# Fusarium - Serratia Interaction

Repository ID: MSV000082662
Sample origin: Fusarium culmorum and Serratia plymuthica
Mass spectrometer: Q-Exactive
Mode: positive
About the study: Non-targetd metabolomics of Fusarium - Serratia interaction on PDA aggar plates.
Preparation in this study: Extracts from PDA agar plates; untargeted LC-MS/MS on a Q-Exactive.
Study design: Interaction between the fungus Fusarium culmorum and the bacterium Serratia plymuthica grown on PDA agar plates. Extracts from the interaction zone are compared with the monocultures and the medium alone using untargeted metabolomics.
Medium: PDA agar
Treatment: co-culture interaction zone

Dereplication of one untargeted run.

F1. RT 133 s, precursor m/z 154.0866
112.0759:100[C6H10NO+ loss of C2H2O] 154.0866:74[C8H12NO2+ precursor] 82.0655:21[C5H8N+ loss of C3H4O2] 126.0916:15[C7H12NO+ loss of CO] 136.0760:13[C8H10NO+ loss of H2O] 108.0810:12[C7H10N+ loss of CH2O2] 110.0601:9[C6H8NO+ loss of C2H4O] 94.0653:7[C6H8N+ loss of C2H4O2] 98.0602:6[C5H8NO+ loss of C3H4O] 84.0809:4[C5H10N+ loss of C3H2O2]
Interpretation: Composition C8H12NO2+; not identified further.

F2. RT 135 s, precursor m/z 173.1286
114.0916:100[C6H12NO+ loss of C2H5NO] 131.1181:53[C6H15N2O+ loss of C2H2O] 173.1288:14[C8H17N2O2+ precursor] 113.1075:6[C6H13N2+ loss of C2H4O2] 149.9405:4 113.0793:3 155.0901:3 86.0967:3 113.0601:2
Interpretation: Composition C8H17N2O2+; not identified further.

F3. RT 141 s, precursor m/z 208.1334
121.0650:100[C8H9O+ loss of C4H9NO] 208.1327:14[C12H18NO2+ precursor] 84.9600:9 162.0915:7[C10H12NO+ loss of C2H6O] 134.0966:4[C9H12N+ loss of C3H6O2] 143.9972:4 88.0759:3 93.0704:3
Interpretation: Composition C12H18NO2+; not identified further.

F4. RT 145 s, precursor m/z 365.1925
281.1498:100[C14H21N2O4+ loss of CH8O4] 329.1711:28[C15H25N2O6+ loss of 2 H2O] 235.1448:17[C13H19N2O2+] 203.1396:16[C9H19N2O3+] 122.0602:15[C7H8NO+] 311.1605:14[C15H23N2O5+ loss of 3 H2O] 132.1026:13[C6H14NO2+] 210.1122:12 154.0869:12[C8H12NO2+] 347.1837:10
Interpretation: Ion C15H29N2O8+, likely [M+H]+ of C15H28N2O8; structure open.

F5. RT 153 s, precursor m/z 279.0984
261.0873:100[C13H13N2O4+ loss of H2O] 146.0602:41[C9H8NO+] 107.0493:40[C7H7O+] 191.0818:34[C10H11N2O2+ loss of C3H4O3] 219.0768:23[C11H11N2O3+ loss of C2H4O2] 85.0399:21[C3H5N2O+] 163.0870:19[C9H11N2O+] 279.0965:10[C13H15N2O5+ precursor] 174.0551:8[C10H8NO2+] 149.0235:7[C8H5O3+]
Interpretation: Ion C13H15N2O5+, likely [M+H]+ of C13H14N2O5; structure open.
Structure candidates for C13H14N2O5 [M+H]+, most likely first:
  O=C(O)CC1NC(=O)C(Cc2ccc(O)cc2)NC1=O (in silico): 0.19
  other: 0.81

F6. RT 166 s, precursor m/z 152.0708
110.0602:100[C6H8NO+ loss of C2H2O] 83.0494:50[C5H7O+ loss of C3H3NO] 152.0708:35[C8H10NO2+ precursor] 82.0654:31[C5H8N+ loss of C3H2O2]
Interpretation: Composition C8H10NO2+; not identified further.
Structure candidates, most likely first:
  CC(=O)NCc1ccc(CO)o1 as [M+H-H2O]+ (in silico): 0.16
  N-[(E)-2-(furan-2-yl)ethenyl]acetamide, CC(=O)NC=Cc1ccco1 as [M+H]+: 0.08
  N-[(E)-2-(furan-3-yl)ethenyl]acetamide, CC(=O)NC=Cc1ccoc1 as [M+H]+: 0.04
  other: 0.72

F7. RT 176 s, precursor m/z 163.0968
85.0650:100[C5H9O+ loss of C2H6O3] 113.0598:90[C6H9O2+ loss of CH6O2] 95.0492:10[C6H7O+ loss of CH8O3] 131.0704:7[C6H11O3+ loss of CH4O] 119.0360:2
Interpretation: Ion C7H15O4+, likely [M+H]+ of C7H14O4; structure open.

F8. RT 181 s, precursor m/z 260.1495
214.1441:100[C11H20NO3+ loss of CH2O2] 260.1495:34[C12H22NO5+ precursor] 196.1334:19[C11H18NO2+ loss of CH2O2 + H2O] 140.0707:12[C7H10NO2+] 86.0966:12[C5H12N+] 242.1390:8 127.0629:5 128.0707:5[C6H10NO2+] 145.0735:4 132.1020:3[C6H14NO2+]
Interpretation: Level 3: related to the [M+H]+ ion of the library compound, CC(C)CC(NCCCCCC(=O)O)C(=O)O, with +O -H2 (+13.9793 Da). Formula C12H21NO5, [M+H]+. Reads as CH2 oxidized to a carbonyl. The link is tentative.

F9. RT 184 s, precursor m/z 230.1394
230.1390:100[C11H20NO4+ precursor] 156.1021:39[C8H14NO2+ loss of C3H6O2] 142.0867:29[C7H12NO2+ loss of C4H8O2] 112.0759:23[C6H10NO+] 213.1132:20[C11H17O4+ loss of NH3] 144.1019:19[C7H14NO2+ loss of C4H6O2] 114.0915:18[C6H12NO+] 212.1286:16[C11H18NO3+ loss of H2O] 88.0758:15[C4H10NO+] 98.0602:14[C5H8NO+]
Interpretation: Composition C11H20NO4+; not identified further.

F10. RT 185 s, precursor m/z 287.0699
259.0749:100[C10H15N2O4S+ loss of CO] 138.0374:52[C7H8NS+] 241.0644:50[C10H13N2O3S+ loss of CH2O2] 287.0701:21[C11H15N2O5S+ precursor] 229.0646:20[C9H13N2O3S+ loss of C2H2O2] 98.0602:16[C5H8NO+] 156.0480:9[C7H10NOS+] 195.0586:8[C9H11N2OS+ loss of C2H4O4] 126.0374:7[C6H8NS+] 213.0693:4
Interpretation: Ion C11H15N2O5S+, likely [M+H]+ of C11H14N2O5S; structure open.

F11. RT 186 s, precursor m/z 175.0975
103.0391:100[C4H7O3+ loss of C4H8O] 84.9600:46 85.0286:36[C4H5O2+ loss of C4H10O2] 97.0650:28[C6H9O+ loss of C2H6O3] 75.0445:23[C3H7O2+] 157.0866:23[C8H13O3+ loss of H2O] 88.0217:23 130.0322:22 151.9379:14 147.1015:10[C7H15O3+ loss of CO]
Interpretation: Composition C8H15O4+; not identified further.

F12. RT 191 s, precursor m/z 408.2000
324.1555:100[C15H22N3O5+ loss of CH8O4] 96.0446:79[C5H6NO+] 144.0655:49[C6H10NO3+] 166.0864:41[C9H12NO2+] 126.0549:39[C6H8NO2+] 212.0922:38[C10H14NO4+] 187.1074:33[C8H15N2O3+] 354.1664:32[C16H24N3O6+ loss of 3 H2O] 372.1773:32[C16H26N3O7+ loss of 2 H2O] 307.1291:27[C15H19N2O5+]
Interpretation: Ion C16H30N3O9+, likely [M+H]+ of C16H29N3O9; structure open.

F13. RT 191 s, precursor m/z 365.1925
281.1498:100[C14H21N2O4+ loss of CH8O4] 122.0602:22[C7H8NO+] 235.1442:16[C13H19N2O2+] 329.1703:15[C15H25N2O6+ loss of 2 H2O] 311.1600:15[C15H23N2O5+ loss of 3 H2O] 203.1398:8[C9H19N2O3+] 210.1124:5 132.1020:4[C6H14NO2+] 154.0863:4 347.1245:3
Interpretation: Ion C15H29N2O8+, likely [M+H]+ of C15H28N2O8; structure open.

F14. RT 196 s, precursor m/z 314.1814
314.1808:100[C13H24N5O4+ precursor] 116.0709:62[C5H10NO2+] 199.1192:44[C8H15N4O2+] 217.1297:42[C8H17N4O3+ loss of C5H7NO] 157.0973:33[C7H13N2O2+] 115.0869:25[C5H11N2O+] 296.1716:17[C13H22N5O3+ loss of H2O] 112.0758:10[C6H10NO+] 255.1349:6[C12H19N2O4+ loss of CH5N3] 194.0798:6
Interpretation: Ion C13H24N5O4+, likely [M+H]+ of C13H23N5O4; structure open.
Structure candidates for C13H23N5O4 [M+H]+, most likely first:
  CC(=O)NC(CCCNC(=N)N)C(=O)N1CCCC1C(=O)O (in silico): 0.21
  other: 0.79

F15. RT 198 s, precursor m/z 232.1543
144.1021:100[C7H14NO2+ loss of C4H8O2] 88.0395:87[C3H6NO2+] 214.1078:36 116.1072:23[C6H14NO+] 98.0966:19[C6H12N+] 86.0967:10[C5H12N+] 172.0973:8[C8H14NO3+ loss of C3H8O] 88.0759:7[C4H10NO+] 232.1551:6[C11H22NO4+ precursor] 87.1001:6
Interpretation: Composition C11H22NO4+; not identified further.

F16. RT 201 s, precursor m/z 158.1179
158.1178:100[C8H16NO2+ precursor] 98.0965:78[C6H12N+ loss of C2H4O2] 140.1070:41[C8H14NO+ loss of H2O] 86.0602:40[C4H8NO+ loss of C4H8O] 87.0680:36 112.0758:14[C6H10NO+ loss of C2H6O] 88.0758:11[C4H10NO+ loss of C4H6O] 122.0965:6[C8H12N+ loss of 2 H2O] 96.0809:6[C6H10N+ loss of C2H6O2] 112.1121:3
Interpretation: Composition C8H16NO2+; not identified further.

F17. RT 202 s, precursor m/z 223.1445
223.1444:100[C12H19N2O2+ precursor] 137.1076:50[C8H13N2+ loss of C4H6O2] 87.0443:46[C4H7O2+] 120.0811:9[C8H10N+] 109.0761:5[C6H9N2+] 164.0701:2[C9H10NO2+ loss of C3H9N] 151.1231:2 205.0976:2 149.0233:2 177.1107:1
Interpretation: Composition C12H19N2O2+; not identified further.

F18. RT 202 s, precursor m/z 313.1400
313.1387:100[C14H21N2O6+ precursor] 169.0975:49[C8H13N2O2+] 277.1185:47[C14H17N2O4+ loss of 2 H2O] 267.1342:44[C13H19N2O4+ loss of CH2O2] 295.1271:28 152.0710:21[C8H10NO2+] 170.0818:16[C8H12NO3+] 97.0285:12[C5H5O2+] 248.9016:12 153.1026:11[C8H13N2O+]
Interpretation: Level 4: C14H20N2O6 | [M+H]+.

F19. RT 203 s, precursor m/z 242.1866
225.1602:100[C12H21N2O2+ loss of NH3] 242.1866:70[C12H24N3O2+ precursor] 197.1650:21[C11H21N2O+ loss of CH3NO] 141.1024:20[C7H13N2O+] 84.0811:10[C5H10N+] 86.0966:9[C5H12N+] 112.0758:6[C6H10NO+] 152.1438:5[C10H18N+ loss of C2H6N2O2] 169.0972:5[C8H13N2O2+ loss of C4H11N] 113.1074:4[C6H13N2+]
Interpretation: Ion C12H24N3O2+, likely [M+H]+ of C12H23N3O2; structure open.
Structure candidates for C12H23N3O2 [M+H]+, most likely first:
  3-(4-aminobutyl)-6-(2-methylpropyl)piperazine-2,5-dione, CC(C)CC1NC(=O)C(CCCCN)NC1=O: 0.40
  3-(4-aminobutyl)-6-[(2S)-butan-2-yl]piperazine-2,5-dione, CCC(C)C1NC(=O)C(CCCCN)NC1=O (in silico): 0.10
  other: 0.50

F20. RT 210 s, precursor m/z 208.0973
162.0916:100[C10H12NO+ loss of CH2O2] 134.0966:41[C9H12N+ loss of C2H2O3] 84.9599:28 105.0699:23[C8H9+] 144.0809:19[C10H10N+ loss of CH2O2 + H2O] 208.0978:18[C11H14NO3+ precursor] 143.9971:11 149.0599:10[C9H9O2+ loss of C2H5NO] 120.0807:5[C8H10N+ loss of C3H4O3] 102.9704:4
Interpretation: Composition C11H14NO3+; not identified further.

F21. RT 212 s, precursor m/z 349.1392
331.1288:100[C17H19N2O5+ loss of H2O] 210.0918:42[C14H12NO+] 130.0653:38[C9H8N+] 105.0700:26[C8H9+] 276.1231:22[C15H18NO4+ loss of C2H3NO2] 145.0762:18[C9H9N2+] 349.1397:17[C17H21N2O6+ precursor] 188.0920:15[C8H14NO4+] 144.0808:14[C10H10N+] 258.1122:14[C15H16NO3+ loss of C2H5NO3]
Interpretation: Ion C17H21N2O6+, likely [M+H]+ of C17H20N2O6; structure open.
Structure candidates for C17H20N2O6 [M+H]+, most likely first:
  O=CC(O)C(O)CC(O)C1NC(C(=O)O)Cc2c1[nH]c1ccccc21 (in silico): 0.12
  other: 0.88

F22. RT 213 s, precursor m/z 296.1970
296.1969:100[C15H26N3O3+ precursor] 209.1287:68[C11H17N2O2+ loss of C4H9NO] 125.0711:16[C6H9N2O+] 84.0810:8[C5H10N+] 278.1864:5[C15H24N3O2+ loss of H2O] 181.1338:5[C10H17N2O+] 179.1181:4[C10H15N2O+] 153.0661:2
Interpretation: Ion C15H26N3O3+, likely [M+H]+ of C15H25N3O3; structure open.

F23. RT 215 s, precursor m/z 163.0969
85.0650:100[C5H9O+ loss of C2H6O3] 113.0599:80[C6H9O2+ loss of CH6O2] 139.9824:16 95.0493:7[C6H7O+ loss of CH8O3] 116.9661:7 84.9599:5 80.9454:3 131.0705:3
Interpretation: Ion C7H15O4+, likely [M+H]+ of C7H14O4; structure open.

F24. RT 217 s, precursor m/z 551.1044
97.0286:100[C5H5O2+] 113.0347:39[C4H5N2O2+] 227.0668:36[C9H11N2O5+] 112.0507:13[C4H6N3O+] 148.0389:4 115.0389:4
Interpretation: Composition C18H24N4O14P+; not identified further.

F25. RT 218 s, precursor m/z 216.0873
129.0547:100[C6H9O3+ loss of C3H5NO2] 170.0814:89[C8H12NO3+ loss of CH2O2] 110.0602:89[C6H8NO+] 198.0763:79[C9H12NO4+ loss of H2O] 111.0442:70[C6H7O2+] 152.0708:70[C8H10NO2+ loss of CH2O2 + H2O] 216.0874:63[C9H14NO5+ precursor] 88.0395:59[C3H6NO2+] 198.1126:57 128.0707:31[C6H10NO2+ loss of C3H4O3]
Interpretation: Composition C9H14NO5+; not identified further. May be an in-source fragment.

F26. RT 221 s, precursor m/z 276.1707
259.1441:100[C15H19N2O2+ loss of NH3] 276.1701:64[C15H22N3O2+ precursor] 230.1389:20 231.1494:20[C14H19N2O+ loss of CH3NO] 84.0810:20[C5H10N+] 175.0868:20[C10H11N2O+] 120.0808:17[C8H10N+] 91.0542:13[C7H7+] 112.0757:10[C6H10NO+] 203.0816:9[C11H11N2O2+ loss of C4H11N]
Interpretation: Composition C15H22N3O2+; not identified further.
Structure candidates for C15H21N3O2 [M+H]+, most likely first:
  3-(4-aminobutyl)-6-benzylpiperazine-2,5-dione, NCCCCC1NC(=O)C(Cc2ccccc2)NC1=O: 0.41
  other: 0.59

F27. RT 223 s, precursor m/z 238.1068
192.1019:100[C11H14NO2+ loss of CH2O2] 132.0808:40[C9H10N+] 238.1059:17[C12H16NO4+ precursor] 151.0754:15[C9H11O2+ loss of C3H5NO2] 178.0859:4 135.0805:3 105.0700:3
Interpretation: Ion C12H16NO4+, likely [M+H]+ of C12H15NO4; structure open.
Structure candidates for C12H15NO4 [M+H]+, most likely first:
  2-(2-carboxyethylamino)-3-phenylpropanoic acid, O=C(O)CCNC(Cc1ccccc1)C(=O)O (in silico): 0.20
  2-(2-phenylethylamino)butanedioic acid, O=C(O)CC(NCCc1ccccc1)C(=O)O: 0.03
  other: 0.77

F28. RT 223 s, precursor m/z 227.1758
140.1070:100[C8H14NO+ loss of C4H9NO] 227.1753:44[C12H23N2O2+ precursor] 114.0914:28[C6H12NO+] 156.1259:17 96.0808:14[C6H10N+] 142.1228:12[C8H16NO+ loss of C4H7NO] 112.0758:11[C6H10NO+] 98.0966:11[C6H12N+] 195.1132:10 122.0964:9[C8H12N+]
Interpretation: Composition C12H23N2O2+; not identified further.

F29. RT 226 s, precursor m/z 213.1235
213.1234:100[C10H17N2O3+ precursor] 177.1023:58[C10H13N2O+ loss of 2 H2O] 195.1128:40[C10H15N2O2+ loss of H2O] 135.0917:39[C8H11N2+ loss of C2H6O3] 149.1074:21[C9H13N2+ loss of CH2O2 + H2O] 123.0917:7[C7H11N2+ loss of C3H6O3] 151.0867:5[C8H11N2O+ loss of C2H6O2] 147.0917:5[C9H11N2+ loss of CH6O3] 165.1023:4[C9H13N2O+ loss of CH4O2] 159.0919:4[C10H11N2+ loss of 3 H2O]
Interpretation: Composition C10H17N2O3+; not identified further.

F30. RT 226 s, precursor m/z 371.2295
371.2293:100[C17H31N4O5+ precursor] 130.0863:48[C6H12NO2+] 84.0810:38[C5H10N+] 147.1129:35[C6H15N2O2+] 197.1287:29[C10H17N2O2+] 129.1023:29[C6H13N2O+] 129.0659:15 86.0965:14[C5H12N+] 84.0447:8[C4H6NO+] 143.0315:4
Interpretation: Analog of PyroGlu-Pro-Lys (NCCCCC(NC(=O)C1CCCN1C(=O)C1CCC(=O)N1)C(=O)O); mass difference +16.0313, +CH4. So [M+H]+ of C17H30N4O5. The scaffold is a hypothesis.

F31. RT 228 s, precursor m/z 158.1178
158.1176:100[C8H16NO2+ precursor] 98.0964:78[C6H12N+ loss of C2H4O2] 86.0602:41[C4H8NO+ loss of C4H8O] 140.1069:40[C8H14NO+ loss of H2O] 87.0679:35 88.0757:10[C4H10NO+ loss of C4H6O] 122.0964:6[C8H12N+ loss of 2 H2O] 96.0808:6[C6H10N+ loss of C2H6O2] 98.0601:4[C5H8NO+ loss of C3H8O] 112.1121:2
Interpretation: Ion C8H16NO2+, likely [M+H]+ of C8H15NO2; structure open.

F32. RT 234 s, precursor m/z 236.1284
190.1226:100[C12H16NO+ loss of CH2O2] 236.1282:20[C13H18NO3+ precursor] 119.0730:17 172.1121:10[C12H14N+ loss of CH2O2 + H2O] 91.0542:3[C7H7+] 120.0808:3[C8H10N+] 87.0680:3
Interpretation: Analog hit: a known compound | CC(O)CNC(Cc1ccccc1)C(=O)O | [M+H]+ | delta +12.0000 | +C. That gives C13H17NO3 ([M+H]+). The link is tentative.

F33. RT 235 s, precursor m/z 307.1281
188.0707:100[C11H10NO2+] 146.0601:56[C9H8NO+] 132.0810:23[C9H10N+] 307.1272:18[C15H19N2O5+ precursor] 261.0555:11 229.0977:10[C13H13N2O2+ loss of C2H6O3] 144.0808:8[C10H10N+] 210.1104:8 152.0568:6 279.0647:5
Interpretation: Ion C15H19N2O5+, likely [M+H]+ of C15H18N2O5; structure open. Likely class: Carboxylic acids and derivatives.

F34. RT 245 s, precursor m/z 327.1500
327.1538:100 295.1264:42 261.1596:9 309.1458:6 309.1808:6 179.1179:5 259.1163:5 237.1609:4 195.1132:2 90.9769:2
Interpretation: No annotation.

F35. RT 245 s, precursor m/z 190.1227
119.0730:100[C8H9N+•] 190.1227:98[C12H16NO+ precursor] 144.1020:54 172.1122:30[C12H14N+ loss of H2O] 130.0653:22[C9H8N+ loss of C3H8O] 126.0913:11[C7H12NO+ loss of C5H4] 120.0809:11[C8H10N+ loss of C4H6O] 158.0603:8 131.0854:7[C10H11+ loss of C2H5NO] 157.0888:6
Interpretation: Composition C12H16NO+; not identified further. May be an in-source fragment.

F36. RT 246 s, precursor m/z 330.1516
330.1518:100[C13H25NNaO7+ precursor] 210.1100:41[C9H17NNaO3+] 143.0317:18[C4H8NaO4+] 242.1004:11[C9H17NNaO5+ loss of C4H8O2] 168.0999:10[C7H15NNaO2+] 294.1303:4 288.9987:4 182.0783:3[C7H13NNaO3+] 86.0964:3[C5H12N+] 156.1384:2[C9H18NO+]
Interpretation: Ion C13H25NNaO7+, likely [M+Na]+ of C13H25NO7; structure open.

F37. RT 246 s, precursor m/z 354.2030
354.2026:100[C17H28N3O5+ precursor] 209.1286:64[C11H17N2O2+] 192.1022:18[C11H14NO2+] 336.1917:17[C17H26N3O4+ loss of H2O] 125.0710:15[C6H9N2O+] 264.1228:12[C14H18NO4+ loss of C3H10N2O] 174.0915:8[C11H12NO+] 84.0811:7[C5H10N+] 181.1335:5[C10H17N2O+] 192.0636:4
Interpretation: Ion formula probably C17H28N3O5+.

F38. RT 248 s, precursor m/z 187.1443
145.1336:100[C7H17N2O+ loss of C2H2O] 128.1070:81[C7H14NO+ (piece *CCCCCNC(C)=O)] 86.0966:59[C5H12N+] 187.1441:27[C9H19N2O2+ precursor] 169.1337:3 88.0217:2
Interpretation: N-(5-acetamidopentyl)acetamide, CC(=O)NCCCCCNC(C)=O; C9H18N2O2, [M+H]+. No standard was run.
Structure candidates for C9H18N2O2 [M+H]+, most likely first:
  N-(5-acetamidopentyl)acetamide, CC(=O)NCCCCCNC(C)=O: 1.00
  other: 0.00
